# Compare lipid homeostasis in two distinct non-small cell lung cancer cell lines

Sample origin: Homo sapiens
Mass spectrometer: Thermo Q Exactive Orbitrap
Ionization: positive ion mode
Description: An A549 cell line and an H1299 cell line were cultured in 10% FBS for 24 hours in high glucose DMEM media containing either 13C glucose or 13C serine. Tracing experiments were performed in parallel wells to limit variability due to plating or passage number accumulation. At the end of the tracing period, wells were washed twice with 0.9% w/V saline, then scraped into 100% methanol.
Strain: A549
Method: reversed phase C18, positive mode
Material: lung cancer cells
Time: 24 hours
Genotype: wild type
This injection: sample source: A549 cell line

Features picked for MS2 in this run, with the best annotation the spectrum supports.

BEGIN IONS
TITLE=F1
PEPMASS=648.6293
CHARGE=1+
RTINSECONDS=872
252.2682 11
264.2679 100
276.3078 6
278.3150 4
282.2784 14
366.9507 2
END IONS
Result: ceramide; Cer 18:1;O2/24:1; C42H81NO3; [M+H]+.
Annotated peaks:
- 282.2784 C18H36NO+
- 264.2679 C18H34N+
- 252.2682 C17H34N+

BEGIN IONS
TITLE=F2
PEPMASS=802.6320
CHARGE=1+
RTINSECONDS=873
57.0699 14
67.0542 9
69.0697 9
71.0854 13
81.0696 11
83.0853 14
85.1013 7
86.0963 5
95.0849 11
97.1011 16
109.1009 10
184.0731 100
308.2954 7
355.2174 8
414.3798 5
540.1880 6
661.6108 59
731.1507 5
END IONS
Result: Composition C45H89NO8P+; not identified further. Likely class: Glycerophospholipids. (p = 1.00).
Annotated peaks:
- 661.6108 C43H81O4+
- 308.2954 C20H38NO+
- 184.0731 C5H15NO4P+
- 109.1009 C8H13+
- 97.1011 C7H13+
- 95.0849 C7H11+
- 86.0963 C5H12N+
- 85.1013 C6H13+
- 83.0853 C6H11+
- 81.0696 C6H9+
- 71.0854 C5H11+
- 69.0697 C5H9+
- 67.0542 C5H7+
- 57.0699 C4H9+

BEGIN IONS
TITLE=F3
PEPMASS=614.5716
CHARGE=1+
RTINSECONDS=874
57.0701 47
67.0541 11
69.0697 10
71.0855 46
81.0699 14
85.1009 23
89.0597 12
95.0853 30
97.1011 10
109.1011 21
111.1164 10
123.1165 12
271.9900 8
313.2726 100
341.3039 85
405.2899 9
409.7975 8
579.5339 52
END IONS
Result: Lipid: DG 16:0_18:0 (C37H72O5, [M+NH4]+).
Annotated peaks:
- 579.5339 C37H71O4+ loss of H2O + NH3
- 341.3039 C21H41O3+
- 313.2726 C19H37O3+
- 123.1165 C9H15+
- 111.1164 C8H15+
- 109.1011 C8H13+
- 97.1011 C7H13+
- 95.0853 C7H11+
- 85.1009 C6H13+
- 81.0699 C6H9+
- 71.0855 C5H11+
- 69.0697 C5H9+
- 67.0541 C5H7+
- 57.0701 C4H9+

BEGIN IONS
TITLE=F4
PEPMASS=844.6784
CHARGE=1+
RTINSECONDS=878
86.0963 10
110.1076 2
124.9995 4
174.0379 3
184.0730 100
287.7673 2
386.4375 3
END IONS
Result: PC 40:1, C48H94NO8P, [M+H]+; phosphatidylcholine by its class-specific fragments.
Annotated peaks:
- 184.0730 C5H15NO4P+
- 86.0963 C5H12N+

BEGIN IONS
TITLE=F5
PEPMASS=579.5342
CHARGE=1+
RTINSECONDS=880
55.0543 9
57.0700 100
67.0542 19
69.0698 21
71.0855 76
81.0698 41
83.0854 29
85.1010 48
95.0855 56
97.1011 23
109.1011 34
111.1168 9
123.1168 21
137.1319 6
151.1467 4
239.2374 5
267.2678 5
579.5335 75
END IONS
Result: Composition C37H71O4+; not identified further. Likely class: Glycerolipids. (p = 1.00).
Annotated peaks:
- 579.5335 C37H71O4+ (precursor)
- 267.2678 C18H35O+
- 239.2374 C16H31O+
- 137.1319 C10H17+
- 123.1168 C9H15+
- 111.1168 C8H15+
- 109.1011 C8H13+
- 97.1011 C7H13+
- 95.0855 C7H11+
- 85.1010 C6H13+
- 83.0854 C6H11+
- 81.0698 C6H9+
- 71.0855 C5H11+
- 69.0698 C5H9+
- 67.0542 C5H7+
- 57.0700 C4H9+
- 55.0543 C4H7+

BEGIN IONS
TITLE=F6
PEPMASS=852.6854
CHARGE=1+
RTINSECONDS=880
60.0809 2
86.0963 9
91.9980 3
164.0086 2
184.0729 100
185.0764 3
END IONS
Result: [M+H]+ of PC O-42:4, C50H94NO7P (rule-based lipid annotation).
Annotated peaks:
- 184.0729 C5H15NO4P+
- 86.0963 C5H12N+

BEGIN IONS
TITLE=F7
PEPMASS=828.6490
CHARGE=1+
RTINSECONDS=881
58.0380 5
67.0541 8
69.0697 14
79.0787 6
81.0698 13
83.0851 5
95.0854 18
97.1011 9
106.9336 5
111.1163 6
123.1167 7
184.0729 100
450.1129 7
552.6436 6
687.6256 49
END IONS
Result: Composition C47H91NO8P+; not identified further. Likely class: Glycerophospholipids. (p = 0.99).
Annotated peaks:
- 687.6256 C45H83O4+
- 184.0729 C5H15NO4P+
- 123.1167 C9H15+
- 111.1163 C8H15+
- 97.1011 C7H13+
- 95.0854 C7H11+
- 83.0851 C6H11+
- 81.0698 C6H9+
- 69.0697 C5H9+
- 67.0541 C5H7+

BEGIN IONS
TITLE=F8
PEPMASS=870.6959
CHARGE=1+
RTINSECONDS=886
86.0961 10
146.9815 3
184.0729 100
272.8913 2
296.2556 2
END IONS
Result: Ion C50H97NO8P+, likely [M+H]+ of C50H96NO8P; structure open. Likely class: Glycerophospholipids. (p = 0.96).
Annotated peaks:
- 184.0729 C5H15NO4P+
- 86.0961 C5H12N+

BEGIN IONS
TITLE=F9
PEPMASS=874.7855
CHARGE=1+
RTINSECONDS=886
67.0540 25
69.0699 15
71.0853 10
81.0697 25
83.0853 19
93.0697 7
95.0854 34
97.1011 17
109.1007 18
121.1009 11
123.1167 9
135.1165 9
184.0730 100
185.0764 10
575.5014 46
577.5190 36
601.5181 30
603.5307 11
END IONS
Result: Lipid: TG 52:3 (C55H100O6, [M+NH4]+).
Annotated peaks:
- 603.5307 C39H71O4+
- 601.5181 C39H69O4+
- 577.5190 C37H69O4+
- 575.5014 C37H67O4+
- 135.1165 C10H15+
- 123.1167 C9H15+
- 121.1009 C9H13+
- 109.1007 C8H13+
- 97.1011 C7H13+
- 95.0854 C7H11+
- 93.0697 C7H9+
- 83.0853 C6H11+
- 81.0697 C6H9+
- 71.0853 C5H11+
- 69.0699 C5H9+
- 67.0540 C5H7+

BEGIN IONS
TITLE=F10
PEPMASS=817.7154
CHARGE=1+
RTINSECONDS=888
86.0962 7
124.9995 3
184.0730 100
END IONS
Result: Fragments are those of a sphingomyelin. Mass fits SM 42:0;O2, C47H97N2O6P, as [M+H]+.
Annotated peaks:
- 184.0730 C5H15NO4P+
- 86.0962 C5H12N+

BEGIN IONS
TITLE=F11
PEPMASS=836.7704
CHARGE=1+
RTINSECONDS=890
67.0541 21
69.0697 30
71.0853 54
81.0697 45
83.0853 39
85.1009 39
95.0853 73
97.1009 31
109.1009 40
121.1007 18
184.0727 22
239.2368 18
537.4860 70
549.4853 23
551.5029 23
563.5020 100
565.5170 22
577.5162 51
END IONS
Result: Lipid: TG 49:1 (C52H98O6, [M+NH4]+).
Annotated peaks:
- 577.5162 C37H69O4+
- 565.5170 C36H69O4+
- 563.5020 C36H67O4+
- 551.5029 C35H67O4+
- 549.4853 C35H65O4+
- 537.4860 C34H65O4+
- 239.2368 C16H31O+
- 121.1007 C9H13+
- 109.1009 C8H13+
- 97.1009 C7H13+
- 95.0853 C7H11+
- 85.1009 C6H13+
- 83.0853 C6H11+
- 81.0697 C6H9+
- 71.0853 C5H11+
- 69.0697 C5H9+
- 67.0541 C5H7+

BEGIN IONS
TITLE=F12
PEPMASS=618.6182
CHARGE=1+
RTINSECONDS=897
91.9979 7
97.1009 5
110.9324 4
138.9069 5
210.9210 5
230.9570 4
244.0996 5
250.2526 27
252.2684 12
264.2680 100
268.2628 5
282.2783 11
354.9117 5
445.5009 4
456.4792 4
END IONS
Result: ceramide; Cer 18:1;O2/23:0; C41H81NO3; [M+H-H2O]+.
Annotated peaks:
- 282.2783 C18H36NO+
- 268.2628 C17H34NO+
- 264.2680 C18H34N+
- 252.2684 C17H34N+
- 250.2526 C17H32N+
- 97.1009 C7H13+

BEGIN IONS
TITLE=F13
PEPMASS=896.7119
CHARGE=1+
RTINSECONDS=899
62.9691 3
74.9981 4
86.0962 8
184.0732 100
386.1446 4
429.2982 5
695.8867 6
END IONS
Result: phosphatidylcholine; PC 44:3; C52H98NO8P; [M+H]+.
Annotated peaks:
- 184.0732 C5H15NO4P+
- 86.0962 C5H12N+

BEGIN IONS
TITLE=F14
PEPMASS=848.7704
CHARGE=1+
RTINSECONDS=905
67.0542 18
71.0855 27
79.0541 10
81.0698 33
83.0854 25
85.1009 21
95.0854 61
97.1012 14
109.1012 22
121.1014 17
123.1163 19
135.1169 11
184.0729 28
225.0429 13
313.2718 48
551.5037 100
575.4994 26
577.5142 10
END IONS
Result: Lipid: TG 50:2 (C53H98O6, [M+NH4]+).
Annotated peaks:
- 551.5037 C35H67O4+
- 313.2718 C19H37O3+
- 135.1169 C10H15+
- 123.1163 C9H15+
- 121.1014 C9H13+
- 109.1012 C8H13+
- 97.1012 C7H13+
- 95.0854 C7H11+
- 85.1009 C6H13+
- 83.0854 C6H11+
- 81.0698 C6H9+
- 79.0541 C6H7+
- 71.0855 C5H11+
- 67.0542 C5H7+

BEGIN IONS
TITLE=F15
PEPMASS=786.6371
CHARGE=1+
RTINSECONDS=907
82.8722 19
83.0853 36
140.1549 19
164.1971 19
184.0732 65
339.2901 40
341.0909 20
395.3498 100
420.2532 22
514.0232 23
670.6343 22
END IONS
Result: Composition C45H89NO7P+; not identified further. Likely class: Glycerophospholipids. (p = 1.00).
Annotated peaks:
- 395.3498 C25H47O3+
- 339.2901 C21H39O3+
- 184.0732 C5H15NO4P+
- 83.0853 C6H11+

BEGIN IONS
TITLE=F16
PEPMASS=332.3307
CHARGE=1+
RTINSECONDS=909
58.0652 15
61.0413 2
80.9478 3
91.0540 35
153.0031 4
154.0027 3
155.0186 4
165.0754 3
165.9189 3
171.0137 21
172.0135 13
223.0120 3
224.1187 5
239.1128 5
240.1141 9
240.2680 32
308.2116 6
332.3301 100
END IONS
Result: Benzyl-dimethyl-tetradecylammonium, CCCCCCCCCCCCCC[N+](C)(C)Cc1ccccc1 or a close isomer (C23H42N, [M]+). Likely class: Benzene and substituted derivatives. (p = 0.98).
Annotated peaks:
- 332.3301 C23H42N+ (precursor)
- 240.2680 C16H34N+ loss of C7H8
- 91.0540 C7H7+
- 58.0652 C3H8N+
Ranked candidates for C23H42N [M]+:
- Benzyl-dimethyl-tetradecylammonium, CCCCCCCCCCCCCC[N+](C)(C)Cc1ccccc1 (0.48)
- something else (0.52)

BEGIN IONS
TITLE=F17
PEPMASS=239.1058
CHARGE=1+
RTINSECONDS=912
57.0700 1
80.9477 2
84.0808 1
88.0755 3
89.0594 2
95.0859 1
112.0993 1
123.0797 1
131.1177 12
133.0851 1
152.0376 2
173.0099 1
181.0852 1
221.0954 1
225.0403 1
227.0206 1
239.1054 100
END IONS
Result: 4-(2-Hydroxyethyl)-1-piperazineethanesulfonic acid, O=S(=O)(O)CCN1CCN(CCO)CC1; C8H18N2O4S, [M+H]+. No standard was run. Likely class: Diazinanes. (p = 0.97).
Annotated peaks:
- 239.1054 C8H19N2O4S+ (precursor)
- 221.0954 C8H17N2O3S+ loss of H2O
- 152.0376 C4H10NO3S+ loss of C4H9NO
- 133.0851 C6H13O3+
- 131.1177 C6H15N2O+ from *N1CCN(CCO)CC1
- 123.0797 C8H11O+
- 95.0859 C7H11+
- 89.0594 C4H9O2+
- 88.0755 C4H10NO+
- 84.0808 C5H10N+
- 57.0700 C4H9+
Ranked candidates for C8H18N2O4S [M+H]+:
- 4-(2-Hydroxyethyl)-1-piperazineethanesulfonic acid, O=S(=O)(O)CCN1CCN(CCO)CC1 (0.97)
- something else (0.03)

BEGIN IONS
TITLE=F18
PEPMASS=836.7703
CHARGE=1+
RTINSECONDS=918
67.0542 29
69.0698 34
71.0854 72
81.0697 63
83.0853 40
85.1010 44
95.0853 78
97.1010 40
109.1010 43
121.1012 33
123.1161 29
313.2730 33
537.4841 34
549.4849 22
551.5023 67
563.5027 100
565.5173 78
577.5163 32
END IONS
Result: Level 3: TG 49:1 | C52H98O6 | [M+NH4]+. Sum composition; the individual chains are not resolved.
Annotated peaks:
- 577.5163 C37H69O4+
- 565.5173 C36H69O4+
- 563.5027 C36H67O4+
- 551.5023 C35H67O4+
- 549.4849 C35H65O4+
- 313.2730 C19H37O3+
- 123.1161 C9H15+
- 121.1012 C9H13+
- 109.1010 C8H13+
- 97.1010 C7H13+
- 95.0853 C7H11+
- 85.1010 C6H13+
- 83.0853 C6H11+
- 81.0697 C6H9+
- 71.0854 C5H11+
- 69.0698 C5H9+
- 67.0542 C5H7+

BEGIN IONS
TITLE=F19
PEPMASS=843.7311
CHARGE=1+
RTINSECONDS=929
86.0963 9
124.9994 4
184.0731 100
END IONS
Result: sphingomyelin; SM 44:1;O2; C49H99N2O6P; [M+H]+.
Annotated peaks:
- 184.0731 C5H15NO4P+
- 86.0963 C5H12N+

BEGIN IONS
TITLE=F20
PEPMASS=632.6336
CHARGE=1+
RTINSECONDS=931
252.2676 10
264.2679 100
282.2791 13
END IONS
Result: Cer 18:1;O2/24:0, C42H83NO3, [M+H-H2O]+; ceramide by its class-specific fragments.
Annotated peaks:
- 282.2791 C18H36NO+
- 264.2679 C18H34N+
- 252.2676 C17H34N+
